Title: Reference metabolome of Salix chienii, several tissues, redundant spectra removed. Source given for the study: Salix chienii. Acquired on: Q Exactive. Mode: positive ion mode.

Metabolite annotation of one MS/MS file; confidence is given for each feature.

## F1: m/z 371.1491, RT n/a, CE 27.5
137.0598  100 [C8H9O2+] | 156.0570  25 [C11H8O+•] | 167.0704  41 [C9H11O3+] | 187.0755  24 [C12H11O2+] | 217.0860  75 [C13H13O3+] | 239.0705  26 [C15H11O3+] | 247.0969  26 [C14H15O4+] | 249.0912  22 [C17H13O2+] | 261.0912  25 [C18H13O2+] | 277.0864  21 [C18H13O3+ (loss of C3H10O3)] | 285.0757  72 [C16H13O5+ (loss of C5H10O)] | 293.1172  21 [C19H17O3+ (loss of C2H6O3)] | 300.0992  75 [C17H16O5+•] | 309.1119  24 [C19H17O4+ (loss of C2H6O2)] | 321.1120  34 [C20H17O4+ (loss of CH6O2)] | 326.1149  23 [C19H18O5+•] | 353.1382  69 [C21H21O5+ (loss of H2O)] | 371.1489  27 [precursor]
Assignment: Composition C21H23O6+; not identified further. Estimated probability 0.99.

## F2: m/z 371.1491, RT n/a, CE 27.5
137.0598  100 [C8H9O2+] | 156.0571  24 [C11H8O+•] | 167.0704  39 [C9H11O3+] | 187.0756  24 [C12H11O2+] | 217.0859  80 [C13H13O3+] | 239.0704  27 [C15H11O3+] | 247.0963  29 [C14H15O4+] | 249.0910  22 [C17H13O2+] | 261.0912  27 [C18H13O2+] | 277.0862  20 [C18H13O3+ (loss of C3H10O3)] | 285.0759  67 [C16H13O5+ (loss of C5H10O)] | 293.1172  26 [C19H17O3+ (loss of C2H6O3)] | 300.0995  70 [C17H16O5+•] | 309.1119  26 [C19H17O4+ (loss of C2H6O2)] | 321.1120  35 [C20H17O4+ (loss of CH6O2)] | 326.1151  21 [C19H18O5+•] | 353.1384  72 [C21H21O5+ (loss of H2O)] | 371.1495  31 [precursor]
Assignment: Composition C21H23O6+; not identified further. Estimated probability 0.99.

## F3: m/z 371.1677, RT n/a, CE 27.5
69.0341  1 [C4H5O+] | 81.0705  1 [C6H9+] | 85.0287  1 [C4H5O2+] | 93.0705  1 [C7H9+] | 95.0497  1 [C6H7O+] | 107.0862  1 [C8H11+] | 121.1012  1 [C9H13+] | 135.0807  1 [C9H11O+] | 149.0968  1 [C10H13O+] | 191.1042  5 [C10H16NaO2+] | 191.1432  1 [C13H19O+] | 203.0527  9 [C6H12NaO6+] | 209.1534  1 [C13H21O2+] | 353.1577  1 [C16H26NaO7+ (loss of H2O)] | 371.1678  100 [precursor]
Assignment: C16H28NaO8+; most likely C16H28O8 as [M+Na]+. No structure assigned. Estimated probability 0.96.

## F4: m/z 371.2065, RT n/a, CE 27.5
55.0551  39 [C4H7+] | 69.0341  35 [C4H5O+] | 81.0707  83 [C6H9+] | 83.0862  65 [C6H11+] | 85.0293  45 [C4H5O2+] | 93.0704  43 [C7H9+] | 105.0703  34 [C8H9+] | 107.0861  53 [C8H11+] | 109.0652  85 [C7H9O+] | 109.1016  79 [C8H13+] | 121.1017  43 [C9H13+] | 133.1013  79 [C10H13+] | 135.0810  36 [C9H11O+] | 149.1324  54 [C11H17+] | 167.1431  67 | 173.1329  42 [C13H17+] | 191.1430  100 [C13H19O+] | 209.1538  88 [C13H21O2+]
Assignment: Level 3: related to the [M+H]+ ion of 3,5,5-Trimethyl-4-[3-(beta-D-glucopyranosyloxy)butyl]-2-cyclohexene-1-one, CC1=CC(=O)CC(C)(C)C1CCC(C)OC1OC(CO)C(O)C(O)C1O, with -H2 (-2.0157 Da). (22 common, 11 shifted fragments) So [M+H]+ of C19H30O7. The link is tentative.

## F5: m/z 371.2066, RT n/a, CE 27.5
69.0344  65 [C4H5O+] | 81.0706  98 [C6H9+] | 83.0499  42 [C5H7O+] | 83.0863  63 [C6H11+] | 85.0291  97 [C4H5O2+] | 93.0705  47 [C7H9+] | 95.0496  49 [C6H7O+] | 107.0860  53 [C8H11+] | 109.0290  61 [C6H5O2+] | 109.0652  64 [C7H9O+] | 109.1016  45 [C8H13+] | 121.1016  65 [C9H13+] | 127.0393  61 [C6H7O3+] | 133.1015  52 [C10H13+] | 149.1328  50 [C11H17+] | 167.1432  60 [C11H19O+] | 191.1432  64 [C13H19O+] | 209.1536  100 [C13H21O2+]
Assignment: Composition C19H31O7+; not identified further. Estimated probability 0.99.
